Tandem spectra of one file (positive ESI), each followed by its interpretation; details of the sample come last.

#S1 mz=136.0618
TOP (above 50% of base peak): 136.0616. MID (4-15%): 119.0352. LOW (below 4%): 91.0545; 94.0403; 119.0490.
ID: Ion formula C5H6N5+; adduct and structure open. Class: Imidazopyrimidines. (p = 1.00). Collision energy 27.5.
Peaks: 94.0403 = C4H4N3+ loss of CH2N2 | 119.0352 = C5H3N4+ loss of NH3 | 136.0616 = C5H6N5+ (precursor)

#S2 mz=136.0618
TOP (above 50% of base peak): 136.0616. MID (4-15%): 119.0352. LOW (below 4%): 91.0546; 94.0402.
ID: Ion formula C5H6N5+; adduct and structure open. (p = 1.00). Collision energy 27.5.
Peaks: 94.0402 = C4H4N3+ loss of CH2N2 | 119.0352 = C5H3N4+ loss of NH3 | 136.0616 = C5H6N5+ (precursor)

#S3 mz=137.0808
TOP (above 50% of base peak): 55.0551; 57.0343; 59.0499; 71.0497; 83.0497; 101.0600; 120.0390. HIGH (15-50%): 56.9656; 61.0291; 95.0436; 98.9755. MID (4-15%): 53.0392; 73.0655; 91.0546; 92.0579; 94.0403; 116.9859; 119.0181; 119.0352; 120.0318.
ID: C5H13O4+; most likely C5H12O4 as [M+H]+. No structure assigned. Class: Organooxygen compounds. (p = 0.94). Collision energy 27.5.
Peaks: 53.0392 = C4H5+ loss of CH8O4 | 55.0551 = C4H7+ loss of CH6O4 | 57.0343 = C3H5O+ loss of C2H8O3 | 59.0499 = C3H7O+ loss of C2H6O3 | 61.0291 = C2H5O2+ loss of C3H8O2 | 71.0497 = C4H7O+ loss of CH6O3 | 73.0655 = C4H9O+ loss of CH2O2 + H2O | 83.0497 = C5H7O+ loss of 3 H2O | 101.0600 = C5H9O2+ loss of 2 H2O
Ranked candidates for C5H12O4 [M+H]+: Pentaerythritol, OCC(CO)(CO)CO 0.44 | 2-Methylerythritol, CC(O)(CO)C(O)CO 0.08 | 3-(hydroxymethyl)butane-1,2,4-triol, OCC(O)C(CO)CO 0.07 | 5-Deoxyribitol, CC(O)C(O)C(O)CO 0.05 | 2-Deoxy-erythro-pentitol, OCCC(O)C(O)CO 0.04 | other 0.32

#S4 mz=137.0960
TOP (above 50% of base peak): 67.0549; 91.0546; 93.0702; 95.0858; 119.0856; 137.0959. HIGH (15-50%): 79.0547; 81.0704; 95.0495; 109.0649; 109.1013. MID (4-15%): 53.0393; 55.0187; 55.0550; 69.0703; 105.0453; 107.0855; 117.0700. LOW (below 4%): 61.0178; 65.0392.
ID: Ion formula C9H13O+; adduct and structure open. (p = 1.00). Collision energy 27.5.
Peaks: 53.0393 = C4H5+ loss of C5H8O | 55.0187 = C3H3O+ loss of C6H10 | 55.0550 = C4H7+ loss of C5H6O | 67.0549 = C5H7+ loss of C4H6O | 69.0703 = C5H9+ loss of C4H4O | 79.0547 = C6H7+ loss of C3H6O | 81.0704 = C6H9+ loss of C3H4O | 91.0546 = C7H7+ loss of C2H6O | 93.0702 = C7H9+ loss of C2H4O | 95.0495 = C6H7O+ loss of C3H6 | 95.0858 = C7H11+ loss of C2H2O | 107.0855 = C8H11+ loss of CH2O | 109.0649 = C7H9O+ loss of C2H4 | 109.1013 = C8H13+ loss of CO | 119.0856 = C9H11+ loss of H2O | 137.0959 = C9H13O+ (precursor)

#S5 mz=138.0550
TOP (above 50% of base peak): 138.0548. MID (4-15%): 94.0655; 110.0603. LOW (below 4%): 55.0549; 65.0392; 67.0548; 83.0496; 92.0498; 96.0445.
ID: Ion formula C7H8NO2+; adduct and structure open. Class: Pyridines and derivatives. (p = 1.00). Collision energy 27.5.
Peaks: 55.0549 = C4H7+ loss of C3HNO2 | 65.0392 = C5H5+ loss of C2H3NO2 | 67.0548 = C5H7+ loss of C2HNO2 | 83.0496 = C5H7O+ loss of C2HNO | 92.0498 = C6H6N+ loss of CH2O2 | 94.0655 = C6H8N+ loss of CO2 | 96.0445 = C5H6NO+ loss of C2H2O | 110.0603 = C6H8NO+ loss of CO | 138.0548 = C7H8NO2+ (precursor)

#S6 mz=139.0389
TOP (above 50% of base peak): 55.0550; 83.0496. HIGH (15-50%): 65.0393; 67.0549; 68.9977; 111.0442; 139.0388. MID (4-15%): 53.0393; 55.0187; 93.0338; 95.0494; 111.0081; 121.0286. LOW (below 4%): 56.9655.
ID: Ion formula C7H7O3+; adduct and structure open. (p = 1.00). Collision energy 27.5.
Peaks: 53.0393 = C4H5+ loss of C3H2O3 | 55.0187 = C3H3O+ loss of C4H4O2 | 55.0550 = C4H7+ loss of C3O3 | 65.0393 = C5H5+ loss of C2H2O3 | 67.0549 = C5H7+ loss of C2O3 | 68.9977 = C3HO2+ loss of C4H6O | 83.0496 = C5H7O+ loss of C2O2 | 93.0338 = C6H5O+ loss of CH2O2 | 95.0494 = C6H7O+ loss of CO2 | 111.0081 = C5H3O3+ loss of C2H4 | 111.0442 = C6H7O2+ loss of CO | 121.0286 = C7H5O2+ loss of H2O | 139.0388 = C7H7O3+ (precursor)

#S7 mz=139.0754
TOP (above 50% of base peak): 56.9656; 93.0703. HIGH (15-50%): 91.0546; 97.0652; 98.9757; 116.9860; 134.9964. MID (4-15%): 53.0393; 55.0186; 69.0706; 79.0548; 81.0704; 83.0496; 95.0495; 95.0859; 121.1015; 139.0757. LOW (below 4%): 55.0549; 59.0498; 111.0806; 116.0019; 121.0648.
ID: Ion formula C8H11O2+; adduct and structure open. (p = 1.00). Collision energy 27.5.
Peaks: 53.0393 = C4H5+ loss of C4H6O2 | 55.0186 = C3H3O+ loss of C5H8O | 69.0706 = C5H9+ loss of C3H2O2 | 79.0548 = C6H7+ loss of C2H4O2 | 81.0704 = C6H9+ loss of C2H2O2 | 83.0496 = C5H7O+ loss of C3H4O | 91.0546 = C7H7+ loss of CH4O2 | 93.0703 = C7H9+ loss of CH2O2 | 95.0495 = C6H7O+ loss of C2H4O | 95.0859 = C7H11+ loss of CO2 | 97.0652 = C6H9O+ loss of C2H2O | 139.0757 = C8H11O2+ (precursor)

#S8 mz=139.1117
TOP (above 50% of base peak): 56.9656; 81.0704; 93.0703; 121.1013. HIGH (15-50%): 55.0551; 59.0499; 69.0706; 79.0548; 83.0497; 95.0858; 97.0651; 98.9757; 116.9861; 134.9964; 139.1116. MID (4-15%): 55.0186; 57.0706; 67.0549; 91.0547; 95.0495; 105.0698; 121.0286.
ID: Ion formula C9H15O+; adduct and structure open. (p = 1.00). Collision energy 27.5.
Peaks: 55.0186 = C3H3O+ loss of C6H12 | 55.0551 = C4H7+ loss of C5H8O | 57.0706 = C4H9+ loss of C5H6O | 59.0499 = C3H7O+ loss of C6H8 | 67.0549 = C5H7+ loss of C4H8O | 69.0706 = C5H9+ loss of C4H6O | 79.0548 = C6H7+ loss of C3H8O | 81.0704 = C6H9+ loss of C3H6O | 83.0497 = C5H7O+ loss of C4H8 | 91.0547 = C7H7+ loss of C2H8O | 93.0703 = C7H9+ loss of C2H6O | 95.0495 = C6H7O+ loss of C3H8 | 95.0858 = C7H11+ loss of C2H4O | 97.0651 = C6H9O+ loss of C3H6 | 105.0698 = C8H9+ loss of CH6O | 121.1013 = C9H13+ loss of H2O | 139.1116 = C9H15O+ (precursor)

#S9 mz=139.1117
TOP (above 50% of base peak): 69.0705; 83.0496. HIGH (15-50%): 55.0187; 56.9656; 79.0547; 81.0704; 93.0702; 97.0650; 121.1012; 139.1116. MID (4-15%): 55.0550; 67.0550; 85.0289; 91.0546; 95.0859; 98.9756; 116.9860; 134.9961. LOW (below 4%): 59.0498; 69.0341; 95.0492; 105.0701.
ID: Ion formula C9H15O+; adduct and structure open. (p = 1.00). Collision energy 27.5.
Peaks: 55.0187 = C3H3O+ loss of C6H12 | 55.0550 = C4H7+ loss of C5H8O | 67.0550 = C5H7+ loss of C4H8O | 69.0705 = C5H9+ loss of C4H6O | 79.0547 = C6H7+ loss of C3H8O | 81.0704 = C6H9+ loss of C3H6O | 83.0496 = C5H7O+ loss of C4H8 | 91.0546 = C7H7+ loss of C2H8O | 93.0702 = C7H9+ loss of C2H6O | 95.0859 = C7H11+ loss of C2H4O | 97.0650 = C6H9O+ loss of C3H6 | 121.1012 = C9H13+ loss of H2O | 139.1116 = C9H15O+ (precursor)
Ranked candidates for C9H14O [M+H]+: 2,4-Nonadienal, CCCCC=CC=CC=O 0.17 | Isophorone, CC1=CC(=O)CC(C)(C)C1 0.10 | CC(C)C1C=CC(=O)CC1 0.04 | other 0.69

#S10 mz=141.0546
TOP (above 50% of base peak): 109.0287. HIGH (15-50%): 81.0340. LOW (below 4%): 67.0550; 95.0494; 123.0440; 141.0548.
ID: C7H9O3+; most likely C7H8O3 as [M+H]+. No structure assigned. Class: Phenols. (p = 0.99). Collision energy 27.5.
Peaks: 81.0340 = C5H5O+ loss of C2H4O2 | 109.0287 = C6H5O2+ loss of CH4O | 141.0548 = C7H9O3+ (precursor)
Ranked candidates for C7H8O3 [M+H]+: 3-Methoxycatechol, COc1cccc(O)c1O 0.38 | 3-hydroxy-6-methoxycyclohexa-2,4-dien-1-one, COC1C=CC(O)=CC1=O 0.22 | 2-methoxycyclohex-4-ene-1,3-dione, COC1C(=O)C=CCC1=O 0.14 | 4-hydroxy-5-methoxycyclohexa-2,4-dien-1-one, COC1=C(O)C=CC(=O)C1 0.09 | 4-Methoxybenzene-1,2-diol, COc1ccc(O)c(O)c1 0.04 | other 0.13

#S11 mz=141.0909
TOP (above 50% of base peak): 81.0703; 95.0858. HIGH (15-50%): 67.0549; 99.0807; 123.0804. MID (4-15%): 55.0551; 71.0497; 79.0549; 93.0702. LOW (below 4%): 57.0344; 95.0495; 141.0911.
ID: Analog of FA 9:2; mass difference -14.0157, -CH2. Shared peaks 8, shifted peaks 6. That gives C8H12O2 ([M+H]+). Suggests one CH2 fewer (demethylated form or lower homolog). The scaffold is a hypothesis. Collision energy 27.5.
Peaks: 55.0551 = C4H7+ loss of C4H6O2 | 57.0344 = C3H5O+ loss of C5H8O | 67.0549 = C5H7+ loss of C3H6O2 | 71.0497 = C4H7O+ loss of C4H6O | 79.0549 = C6H7+ loss of C2H6O2 | 81.0703 = C6H9+ loss of C2H4O2 | 93.0702 = C7H9+ loss of CH4O2 | 95.0495 = C6H7O+ loss of C2H6O | 95.0858 = C7H11+ loss of CH2O2 | 99.0807 = C6H11O+ loss of C2H2O | 123.0804 = C8H11O+ loss of H2O | 141.0911 = C8H13O2+ (precursor)

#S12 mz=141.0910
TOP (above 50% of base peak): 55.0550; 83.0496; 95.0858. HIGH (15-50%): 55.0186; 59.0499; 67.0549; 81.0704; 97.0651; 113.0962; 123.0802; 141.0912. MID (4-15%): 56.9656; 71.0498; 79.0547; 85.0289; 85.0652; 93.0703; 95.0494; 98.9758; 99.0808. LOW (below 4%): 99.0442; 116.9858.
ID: Ion formula C8H13O2+; adduct and structure open. (p = 0.99). Collision energy 27.5.
Peaks: 55.0186 = C3H3O+ loss of C5H10O | 55.0550 = C4H7+ loss of C4H6O2 | 59.0499 = C3H7O+ loss of C5H6O | 67.0549 = C5H7+ loss of C3H6O2 | 71.0498 = C4H7O+ loss of C4H6O | 79.0547 = C6H7+ loss of C2H6O2 | 81.0704 = C6H9+ loss of C2H4O2 | 83.0496 = C5H7O+ loss of C3H6O | 85.0289 = C4H5O2+ loss of C4H8 | 85.0652 = C5H9O+ loss of C3H4O | 93.0703 = C7H9+ loss of CH4O2 | 95.0494 = C6H7O+ loss of C2H6O | 95.0858 = C7H11+ loss of CH2O2 | 97.0651 = C6H9O+ loss of C2H4O | 99.0808 = C6H11O+ loss of C2H2O | 113.0962 = C7H13O+ loss of CO | 123.0802 = C8H11O+ loss of H2O | 141.0912 = C8H13O2+ (precursor)

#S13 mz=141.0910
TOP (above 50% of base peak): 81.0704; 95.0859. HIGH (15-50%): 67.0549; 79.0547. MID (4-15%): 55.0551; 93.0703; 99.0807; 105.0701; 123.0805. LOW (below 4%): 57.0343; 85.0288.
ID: Ion formula C8H13O2+; adduct and structure open. (p = 1.00). Collision energy 27.5.
Peaks: 55.0551 = C4H7+ loss of C4H6O2 | 67.0549 = C5H7+ loss of C3H6O2 | 79.0547 = C6H7+ loss of C2H6O2 | 81.0704 = C6H9+ loss of C2H4O2 | 93.0703 = C7H9+ loss of CH4O2 | 95.0859 = C7H11+ loss of CH2O2 | 99.0807 = C6H11O+ loss of C2H2O | 105.0701 = C8H9+ loss of 2 H2O | 123.0805 = C8H11O+ loss of H2O

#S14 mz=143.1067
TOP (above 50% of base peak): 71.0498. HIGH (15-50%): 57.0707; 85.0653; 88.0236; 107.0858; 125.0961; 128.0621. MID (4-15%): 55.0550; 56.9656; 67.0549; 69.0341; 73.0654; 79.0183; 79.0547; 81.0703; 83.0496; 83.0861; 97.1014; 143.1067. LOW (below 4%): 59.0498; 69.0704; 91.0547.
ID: C8H15O2+; most likely C8H14O2 as [M+H]+. No structure assigned. (p = 0.87). Collision energy 27.5.
Peaks: 55.0550 = C4H7+ loss of C4H8O2 | 57.0707 = C4H9+ loss of C4H6O2 | 67.0549 = C5H7+ loss of C3H8O2 | 69.0341 = C4H5O+ loss of C4H10O | 71.0498 = C4H7O+ loss of C4H8O | 73.0654 = C4H9O+ loss of C4H6O | 79.0547 = C6H7+ loss of C2H8O2 | 81.0703 = C6H9+ loss of C2H6O2 | 83.0496 = C5H7O+ loss of C3H8O | 83.0861 = C6H11+ loss of C2H4O2 | 85.0653 = C5H9O+ loss of C3H6O | 97.1014 = C7H13+ loss of CH2O2 | 107.0858 = C8H11+ loss of 2 H2O | 125.0961 = C8H13O+ loss of H2O | 143.1067 = C8H15O2+ (precursor)

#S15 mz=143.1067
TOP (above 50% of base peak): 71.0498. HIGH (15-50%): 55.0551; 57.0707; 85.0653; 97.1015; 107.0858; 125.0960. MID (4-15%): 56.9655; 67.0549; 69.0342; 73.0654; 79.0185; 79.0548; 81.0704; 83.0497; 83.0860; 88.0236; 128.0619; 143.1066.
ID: C8H15O2+; most likely C8H14O2 as [M+H]+. No structure assigned. (p = 0.88). Collision energy 27.5.
Peaks: 55.0551 = C4H7+ loss of C4H8O2 | 57.0707 = C4H9+ loss of C4H6O2 | 67.0549 = C5H7+ loss of C3H8O2 | 69.0342 = C4H5O+ loss of C4H10O | 71.0498 = C4H7O+ loss of C4H8O | 73.0654 = C4H9O+ loss of C4H6O | 79.0548 = C6H7+ loss of C2H8O2 | 81.0704 = C6H9+ loss of C2H6O2 | 83.0497 = C5H7O+ loss of C3H8O | 83.0860 = C6H11+ loss of C2H4O2 | 85.0653 = C5H9O+ loss of C3H6O | 97.1015 = C7H13+ loss of CH2O2 | 107.0858 = C8H11+ loss of 2 H2O | 125.0960 = C8H13O+ loss of H2O | 143.1066 = C8H15O2+ (precursor)

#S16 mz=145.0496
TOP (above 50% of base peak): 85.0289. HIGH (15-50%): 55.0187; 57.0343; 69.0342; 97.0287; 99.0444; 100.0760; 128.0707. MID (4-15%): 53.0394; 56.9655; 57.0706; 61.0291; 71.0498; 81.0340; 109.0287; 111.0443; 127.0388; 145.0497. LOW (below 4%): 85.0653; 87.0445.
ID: Ion formula C6H9O4+; adduct and structure open. (p = 1.00). Collision energy 27.5.
Peaks: 53.0394 = C4H5+ loss of C2H4O4 | 55.0187 = C3H3O+ loss of C3H6O3 | 57.0343 = C3H5O+ loss of C3H4O3 | 57.0706 = C4H9+ loss of C2O4 | 61.0291 = C2H5O2+ loss of C4H4O2 | 69.0342 = C4H5O+ loss of C2H4O3 | 71.0498 = C4H7O+ loss of C2H2O3 | 81.0340 = C5H5O+ loss of CH2O2 + H2O | 85.0289 = C4H5O2+ loss of C2H4O2 | 97.0287 = C5H5O2+ loss of CH4O2 | 99.0444 = C5H7O2+ loss of CH2O2 | 109.0287 = C6H5O2+ loss of 2 H2O | 127.0388 = C6H7O3+ loss of H2O | 145.0497 = C6H9O4+ (precursor)

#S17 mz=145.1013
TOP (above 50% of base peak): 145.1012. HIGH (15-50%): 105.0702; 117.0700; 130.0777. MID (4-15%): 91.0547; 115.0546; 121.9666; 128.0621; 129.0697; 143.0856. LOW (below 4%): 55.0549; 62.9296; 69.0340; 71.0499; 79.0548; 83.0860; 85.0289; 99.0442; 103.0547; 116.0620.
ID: Ion formula C11H13+; adduct and structure open. (p = 1.00). Collision energy 27.5.
Peaks: 91.0547 = C7H7+ loss of C4H6 | 105.0702 = C8H9+ loss of C3H4 | 115.0546 = C9H7+ loss of C2H6 | 117.0700 = C9H9+ loss of C2H4 | 129.0697 = C10H9+ loss of CH4 | 130.0777 = C10H10+• | 145.1012 = C11H13+ (precursor)

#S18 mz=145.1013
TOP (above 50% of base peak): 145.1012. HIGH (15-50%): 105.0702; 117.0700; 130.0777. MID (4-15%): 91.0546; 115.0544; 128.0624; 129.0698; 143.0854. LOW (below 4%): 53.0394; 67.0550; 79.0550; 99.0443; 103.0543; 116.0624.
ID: Ion formula C11H13+; adduct and structure open. (p = 1.00). Collision energy 27.5.
Peaks: 91.0546 = C7H7+ loss of C4H6 | 103.0543 = C8H7+ loss of C3H6 | 105.0702 = C8H9+ loss of C3H4 | 115.0544 = C9H7+ loss of C2H6 | 117.0700 = C9H9+ loss of C2H4 | 129.0698 = C10H9+ loss of CH4 | 130.0777 = C10H10+• | 145.1012 = C11H13+ (precursor)

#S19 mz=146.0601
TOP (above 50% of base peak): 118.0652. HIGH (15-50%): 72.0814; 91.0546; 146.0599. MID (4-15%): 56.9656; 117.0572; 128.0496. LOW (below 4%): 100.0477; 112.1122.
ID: Ion formula C9H8NO+; adduct and structure open. (p = 1.00). Collision energy 27.5.
Peaks: 91.0546 = C7H7+ loss of C2HNO | 118.0652 = C8H8N+ loss of CO | 128.0496 = C9H6N+ loss of H2O | 146.0599 = C9H8NO+ (precursor)

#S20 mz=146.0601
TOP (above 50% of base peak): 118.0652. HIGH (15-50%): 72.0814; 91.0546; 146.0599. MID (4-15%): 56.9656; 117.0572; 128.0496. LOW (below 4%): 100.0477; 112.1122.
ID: Ion formula C9H8NO+; adduct and structure open. (p = 1.00). Collision energy 27.5.
Peaks: 91.0546 = C7H7+ loss of C2HNO | 118.0652 = C8H8N+ loss of CO | 128.0496 = C9H6N+ loss of H2O | 146.0599 = C9H8NO+ (precursor)

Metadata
Organism listed for the study: Illicium henryi
Instrument: Q Exactive
Project: Reference metabolome of Illicium henryi, several tissues, redundant spectra removed
